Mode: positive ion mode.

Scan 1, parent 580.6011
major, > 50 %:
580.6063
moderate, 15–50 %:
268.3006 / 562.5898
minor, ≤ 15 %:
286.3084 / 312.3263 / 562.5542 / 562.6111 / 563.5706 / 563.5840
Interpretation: Ion C38H78NO2+, likely [M+H]+ of C38H77NO2; structure open. Retention time: 8.6 min.
Peak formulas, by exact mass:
  580.6063: C38H78NO2+ (precursor)
  562.5898: C38H76NO+ loss of H2O
  312.3263: C20H42NO+
  268.3006: C18H38N+
Candidates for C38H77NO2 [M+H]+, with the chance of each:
  N-(1-hydroxyoctadecan-2-yl)icosanamide, CCCCCCCCCCCCCCCCCCCC(=O)NC(CO)CCCCCCCCCCCCCCCC, p=0.46
  N-[(2S,3R)-3-hydroxyoctadecan-2-yl]icosanamide, CCCCCCCCCCCCCCCCCCCC(=O)NC(C)C(O)CCCCCCCCCCCCCCC, p=0.09
  other, p=0.45

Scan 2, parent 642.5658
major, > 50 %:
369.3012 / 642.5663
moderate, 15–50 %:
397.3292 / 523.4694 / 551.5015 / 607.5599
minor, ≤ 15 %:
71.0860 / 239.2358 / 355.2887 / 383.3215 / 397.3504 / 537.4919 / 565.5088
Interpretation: Ion C38H76NO6+, likely [M+NH4]+ of C38H72O6; structure open. Likely class: Glycerolipids. Retention time: 8.6 min.
Peak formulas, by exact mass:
  642.5663: C38H76NO6+ (precursor)
  551.5015: C35H67O4+ loss of C3H9NO2
  523.4694: C33H63O4+ loss of C5H13NO2
  397.3292: C24H45O4+
  369.3012: C22H41O4+
  239.2358: C16H31O+

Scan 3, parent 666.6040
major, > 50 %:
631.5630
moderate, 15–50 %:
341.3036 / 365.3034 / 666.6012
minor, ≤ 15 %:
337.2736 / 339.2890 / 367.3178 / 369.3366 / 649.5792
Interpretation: Ion C41H80NO5+, likely [M+NH4]+ of C41H76O5; structure open. Likely class: Glycerolipids. Retention time: 8.6 min.
Peak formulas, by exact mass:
  666.6012: C41H80NO5+ (precursor)
  649.5792: C41H77O5+ loss of NH3
  631.5630: C41H75O4+ loss of H2O + NH3
  369.3366: C23H45O3+
  365.3034: C23H41O3+
  341.3036: C21H41O3+
  339.2890: C21H39O3+
  337.2736: C21H37O3+

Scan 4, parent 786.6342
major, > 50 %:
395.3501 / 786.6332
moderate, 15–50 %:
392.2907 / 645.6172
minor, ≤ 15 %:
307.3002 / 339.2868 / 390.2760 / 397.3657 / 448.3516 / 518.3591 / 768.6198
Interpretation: Ion C45H89NO7P+, likely [M+H]+ of C45H88NO7P; structure open. Likely class: Glycerophospholipids. Retention time: 8.6 min.
Peak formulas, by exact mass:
  786.6332: C45H89NO7P+ (precursor)
  645.6172: C43H81O3+ loss of C2H8NO4P
  518.3591: C27H53NO6P+
  397.3657: C25H49O3+
  395.3501: C25H47O3+
  392.2907: C20H43NO4P+
  390.2760: C20H41NO4P+
  307.3002: C21H39O+

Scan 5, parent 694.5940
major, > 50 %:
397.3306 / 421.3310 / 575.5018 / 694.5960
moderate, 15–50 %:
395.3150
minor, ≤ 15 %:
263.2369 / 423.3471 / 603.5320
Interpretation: Ion C42H80NO6+, likely [M+NH4]+ of C42H76O6; structure open. Likely class: Glycerolipids. Retention time: 8.8 min.
Peak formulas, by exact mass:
  694.5960: C42H80NO6+ (precursor)
  603.5320: C39H71O4+ loss of C3H9NO2
  575.5018: C37H67O4+ loss of C5H13NO2
  423.3471: C26H47O4+
  421.3310: C26H45O4+
  397.3306: C24H45O4+
  395.3150: C24H43O4+
  263.2369: C18H31O+

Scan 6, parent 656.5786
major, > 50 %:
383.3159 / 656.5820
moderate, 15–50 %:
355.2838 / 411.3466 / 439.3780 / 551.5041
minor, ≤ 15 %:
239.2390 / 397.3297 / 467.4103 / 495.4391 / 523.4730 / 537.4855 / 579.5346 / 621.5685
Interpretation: Lipid: TG 36:0 (C39H74O6, [M+NH4]+). Retention time: 8.8 min.
Peak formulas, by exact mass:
  656.5820: C39H78NO6+ (precursor)
  579.5346: C37H71O4+ loss of C2H7NO2
  551.5041: C35H67O4+ loss of C4H11NO2
  537.4855: C34H65O4+ loss of C5H13NO2
  523.4730: C33H63O4+ loss of C6H15NO2
  495.4391: C31H59O4+ loss of C8H19NO2
  467.4103: C29H55O4+ loss of C10H23NO2
  439.3780: C27H51O4+
  411.3466: C25H47O4+
  397.3297: C24H45O4+
  383.3159: C23H43O4+
  355.2838: C21H39O4+

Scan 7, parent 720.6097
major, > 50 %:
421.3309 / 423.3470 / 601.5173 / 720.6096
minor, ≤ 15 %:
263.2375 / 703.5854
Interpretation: Ion C44H82NO6+, likely [M+NH4]+ of C44H78O6; structure open. Likely class: Glycerolipids. Retention time: 8.8 min.
Peak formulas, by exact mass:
  720.6096: C44H82NO6+ (precursor)
  703.5854: C44H79O6+ loss of NH3
  601.5173: C39H69O4+ loss of C5H13NO2
  423.3470: C26H47O4+
  421.3309: C26H45O4+
  263.2375: C18H31O+

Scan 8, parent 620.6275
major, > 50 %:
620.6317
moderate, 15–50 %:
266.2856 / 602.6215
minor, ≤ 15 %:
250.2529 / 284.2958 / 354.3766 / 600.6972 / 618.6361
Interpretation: Ion formula C41H82NO2+; adduct and structure open. Likely class: Sphingolipids. Retention time: 8.9 min.
Peak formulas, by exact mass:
  620.6317: C41H82NO2+ (precursor)
  602.6215: C41H80NO+ loss of H2O
  284.2958: C18H38NO+
  266.2856: C18H36N+
  250.2529: C17H32N+
Candidates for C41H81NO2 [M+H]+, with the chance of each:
  CCCCCCCCCCCCCC=CC(O)C(C)NC(=O)CCCCCCCCCCCCCCCCCCCCCC (in silico), p=0.21
  other, p=0.79

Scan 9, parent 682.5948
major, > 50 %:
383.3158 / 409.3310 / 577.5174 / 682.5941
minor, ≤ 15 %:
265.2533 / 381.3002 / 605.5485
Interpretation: Ion C41H80NO6+, likely [M+NH4]+ of C41H76O6; structure open. Likely class: Glycerolipids. Retention time: 8.9 min.
Peak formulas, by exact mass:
  682.5941: C41H80NO6+ (precursor)
  577.5174: C37H69O4+ loss of C4H11NO2
  409.3310: C25H45O4+
  383.3158: C23H43O4+
  381.3002: C23H41O4+
  265.2533: C18H33O+

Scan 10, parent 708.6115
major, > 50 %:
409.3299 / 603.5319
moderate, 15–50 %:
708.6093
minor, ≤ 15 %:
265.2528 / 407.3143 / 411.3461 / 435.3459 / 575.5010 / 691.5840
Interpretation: Ion C43H82NO6+, likely [M+NH4]+ of C43H78O6; structure open. Likely class: Glycerolipids. Retention time: 9.0 min.
Peak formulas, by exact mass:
  708.6093: C43H82NO6+ (precursor)
  691.5840: C43H79O6+ loss of NH3
  603.5319: C39H71O4+ loss of C4H11NO2
  575.5010: C37H67O4+ loss of C6H15NO2
  435.3459: C27H47O4+
  411.3461: C25H47O4+
  409.3299: C25H45O4+
  265.2528: C18H33O+

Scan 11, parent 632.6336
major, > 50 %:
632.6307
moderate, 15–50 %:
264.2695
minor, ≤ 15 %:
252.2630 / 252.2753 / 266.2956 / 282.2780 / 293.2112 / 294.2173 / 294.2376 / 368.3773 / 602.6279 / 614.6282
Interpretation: Ion formula C42H82NO2+; adduct and structure open. Likely class: Sphingolipids. Retention time: 9.0 min.
Peak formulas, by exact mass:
  632.6307: C42H82NO2+ (precursor)
  614.6282: C42H80NO+ loss of H2O
  602.6279: C41H80NO+ loss of CH2O
  282.2780: C18H36NO+
  264.2695: C18H34N+

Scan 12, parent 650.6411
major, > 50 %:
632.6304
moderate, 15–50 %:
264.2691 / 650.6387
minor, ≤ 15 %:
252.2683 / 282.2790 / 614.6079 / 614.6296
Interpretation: Level 3: Cer 18:1;O2/24:0 | C42H83NO3 | [M+H]+. Double-bond positions are not determined. Retention time: 9.0 min.
Peak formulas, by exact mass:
  650.6387: C42H84NO3+ (precursor)
  632.6304: C42H82NO2+ loss of H2O
  282.2790: C18H36NO+
  264.2691: C18H34N+

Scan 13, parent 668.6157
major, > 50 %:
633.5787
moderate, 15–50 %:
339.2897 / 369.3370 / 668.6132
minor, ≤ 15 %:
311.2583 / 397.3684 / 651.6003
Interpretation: Ion C41H82NO5+, likely [M+NH4]+ of C41H78O5; structure open. Likely class: Glycerolipids. Retention time: 9.0 min.
Peak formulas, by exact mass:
  668.6132: C41H82NO5+ (precursor)
  633.5787: C41H77O4+ loss of H2O + NH3
  397.3684: C25H49O3+
  369.3370: C23H45O3+
  339.2897: C21H39O3+
  311.2583: C19H35O3+

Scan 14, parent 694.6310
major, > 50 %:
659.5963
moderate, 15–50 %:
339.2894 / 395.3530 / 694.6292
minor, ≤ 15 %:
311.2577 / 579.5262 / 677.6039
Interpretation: Fragments are those of a diacylglycerol. Mass fits DG 18:1_22:1, C43H80O5, as [M+NH4]+. Retention time: 9.0 min.
Peak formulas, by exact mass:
  694.6292: C43H84NO5+ (precursor)
  659.5963: C43H79O4+ loss of H2O + NH3
  395.3530: C25H47O3+
  339.2894: C21H39O3+

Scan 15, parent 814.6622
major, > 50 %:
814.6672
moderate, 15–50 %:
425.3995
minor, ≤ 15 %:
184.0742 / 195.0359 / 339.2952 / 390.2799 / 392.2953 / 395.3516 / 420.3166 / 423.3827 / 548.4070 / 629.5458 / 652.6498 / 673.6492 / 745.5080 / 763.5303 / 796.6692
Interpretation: Ion formula C47H93NO7P+; adduct and structure open. Likely class: Glycerophospholipids. Retention time: 9.0 min.
Peak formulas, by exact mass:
  814.6672: C47H93NO7P+ (precursor)
  673.6492: C45H85O3+ loss of C2H8NO4P
  548.4070: C29H59NO6P+
  425.3995: C27H53O3+
  423.3827: C27H51O3+
  395.3516: C25H47O3+
  184.0742: C5H15NO4P+

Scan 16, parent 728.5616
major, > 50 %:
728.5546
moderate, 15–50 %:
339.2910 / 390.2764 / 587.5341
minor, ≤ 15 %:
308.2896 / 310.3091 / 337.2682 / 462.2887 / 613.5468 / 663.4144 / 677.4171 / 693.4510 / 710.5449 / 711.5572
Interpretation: [M+H]+ of PE O-36:3, C41H78NO7P. Retention time: 9.1 min.
Peak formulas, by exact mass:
  728.5546: C41H79NO7P+ (precursor)
  710.5449: C41H77NO6P+ loss of H2O
  613.5468: C40H71NO3+•
  390.2764: C20H41NO4P+
  339.2910: C21H39O3+
  310.3091: C20H40NO+

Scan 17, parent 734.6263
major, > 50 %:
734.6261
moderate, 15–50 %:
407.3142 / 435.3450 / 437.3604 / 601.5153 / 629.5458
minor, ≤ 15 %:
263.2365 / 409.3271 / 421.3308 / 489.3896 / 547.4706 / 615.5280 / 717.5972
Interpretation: Lipid: TG 42:3 (C45H80O6, [M+NH4]+). Retention time: 9.1 min.
Peak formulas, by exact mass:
  734.6261: C45H84NO6+ (precursor)
  547.4706: C35H63O4+ loss of C10H21NO2
  437.3604: C27H49O4+
  435.3450: C27H47O4+
  421.3308: C26H45O4+
  407.3142: C25H43O4+
  263.2365: C18H31O+

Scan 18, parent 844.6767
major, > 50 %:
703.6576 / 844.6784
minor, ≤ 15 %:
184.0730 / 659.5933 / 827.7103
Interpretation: Ion formula C48H95NO8P+; adduct and structure open. Likely class: Glycerophospholipids. Retention time: 9.1 min.
Peak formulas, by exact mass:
  844.6784: C48H95NO8P+ (precursor)
  703.6576: C46H87O4+ loss of C2H8NO4P
  184.0730: C5H15NO4P+

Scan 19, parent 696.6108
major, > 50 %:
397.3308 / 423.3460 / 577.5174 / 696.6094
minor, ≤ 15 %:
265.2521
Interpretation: Ion C42H82NO6+, likely [M+NH4]+ of C42H78O6; structure open. Likely class: Glycerolipids. Retention time: 9.1 min.
Peak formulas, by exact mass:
  696.6094: C42H82NO6+ (precursor)
  577.5174: C37H69O4+ loss of C5H13NO2
  423.3460: C26H47O4+
  397.3308: C24H45O4+

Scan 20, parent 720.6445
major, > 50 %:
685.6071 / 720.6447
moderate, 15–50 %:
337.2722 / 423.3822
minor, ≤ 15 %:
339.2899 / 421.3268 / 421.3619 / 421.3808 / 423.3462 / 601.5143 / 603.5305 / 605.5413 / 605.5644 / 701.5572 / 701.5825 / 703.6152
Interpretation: Level 3: DG 42:3 | C45H82O5 | [M+NH4]+. Retention time: 9.1 min.
Peak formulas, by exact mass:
  720.6447: C45H86NO5+ (precursor)
  605.5644: C43H73O+ loss of C2H13NO4
  605.5413: C38H71NO4+•
  423.3822: C27H51O3+
  423.3462: C26H47O4+
  339.2899: C21H39O3+
  337.2722: C21H37O3+

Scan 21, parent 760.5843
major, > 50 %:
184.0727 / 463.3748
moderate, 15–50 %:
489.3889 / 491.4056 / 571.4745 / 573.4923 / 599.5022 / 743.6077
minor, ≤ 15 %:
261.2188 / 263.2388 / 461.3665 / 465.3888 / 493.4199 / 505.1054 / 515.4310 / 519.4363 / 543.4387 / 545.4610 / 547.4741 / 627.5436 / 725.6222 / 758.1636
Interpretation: PC 34:1, C42H82NO8P, [M+H]+; phosphatidylcholine by its class-specific fragments. Retention time: 9.1 min.
Peak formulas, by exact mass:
  599.5022: C39H67O4+ loss of C3H16NO4P
  547.4741: C35H63O4+
  263.2388: C18H31O+
  184.0727: C5H15NO4P+

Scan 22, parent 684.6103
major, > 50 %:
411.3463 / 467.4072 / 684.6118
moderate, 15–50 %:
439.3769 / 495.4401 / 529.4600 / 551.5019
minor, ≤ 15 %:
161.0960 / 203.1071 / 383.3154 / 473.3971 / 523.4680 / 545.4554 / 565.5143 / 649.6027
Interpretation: Level 3: TG 38:0 | C41H78O6 | [M+NH4]+. Sum composition; the individual chains are not resolved. Retention time: 9.2 min.
Peak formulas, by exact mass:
  684.6118: C41H82NO6+ (precursor)
  551.5019: C35H67O4+ loss of C6H15NO2
  495.4401: C31H59O4+ loss of C10H23NO2
  467.4072: C29H55O4+
  439.3769: C27H51O4+
  411.3463: C25H47O4+
  383.3154: C23H43O4+
  203.1071: C13H15O2+
  161.0960: C11H13O+

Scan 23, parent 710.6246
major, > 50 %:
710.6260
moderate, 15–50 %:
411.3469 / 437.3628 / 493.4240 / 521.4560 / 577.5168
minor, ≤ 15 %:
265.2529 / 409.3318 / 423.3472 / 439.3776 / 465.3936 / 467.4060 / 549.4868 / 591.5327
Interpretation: triacylglycerol; TG 40:1; C43H80O6; [M+NH4]+. Only the total of carbons and double bonds is known. Retention time: 9.2 min.
Peak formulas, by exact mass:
  710.6260: C43H84NO6+ (precursor)
  591.5327: C38H71O4+ loss of C5H13NO2
  577.5168: C37H69O4+ loss of C6H15NO2
  549.4868: C35H65O4+ loss of C8H19NO2
  521.4560: C33H61O4+ loss of C10H23NO2
  493.4240: C31H57O4+
  465.3936: C29H53O4+
  439.3776: C27H51O4+
  437.3628: C27H49O4+
  423.3472: C26H47O4+
  411.3469: C25H47O4+
  265.2529: C18H33O+

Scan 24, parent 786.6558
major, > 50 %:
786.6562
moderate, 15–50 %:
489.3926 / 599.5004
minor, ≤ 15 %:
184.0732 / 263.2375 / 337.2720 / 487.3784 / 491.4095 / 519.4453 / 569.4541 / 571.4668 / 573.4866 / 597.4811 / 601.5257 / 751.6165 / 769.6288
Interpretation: [M+NH4]+ of TG 46:5, C49H84O6 (rule-based lipid annotation). Retention time: 9.2 min.
Peak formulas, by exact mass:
  786.6562: C49H88NO6+ (precursor)
  599.5004: C39H67O4+ loss of C10H21NO2
  573.4866: C37H65O4+
  569.4541: C37H61O4+
  491.4095: C31H55O4+
  489.3926: C31H53O4+
  487.3784: C31H51O4+

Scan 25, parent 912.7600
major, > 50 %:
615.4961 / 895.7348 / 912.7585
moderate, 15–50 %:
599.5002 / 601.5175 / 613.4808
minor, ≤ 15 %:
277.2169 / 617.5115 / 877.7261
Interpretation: Level 3: C57H98O7 | [M+NH4]+ | TG 54:6;O or isomer. (triacylglycerol). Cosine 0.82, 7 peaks. Retention time: 9.3 min.
Peak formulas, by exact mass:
  912.7585: C57H102NO7+ (precursor)
  895.7348: C57H99O7+ loss of NH3
  615.4961: C39H67O5+
  613.4808: C39H65O5+
  601.5175: C39H69O4+
  277.2169: C18H29O2+

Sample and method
Sample origin: Mus musculus
Genotype: db/db diabetic
Health: diabetic
Method: positive ion mode
Material: Sciatic Nerve
Dataset: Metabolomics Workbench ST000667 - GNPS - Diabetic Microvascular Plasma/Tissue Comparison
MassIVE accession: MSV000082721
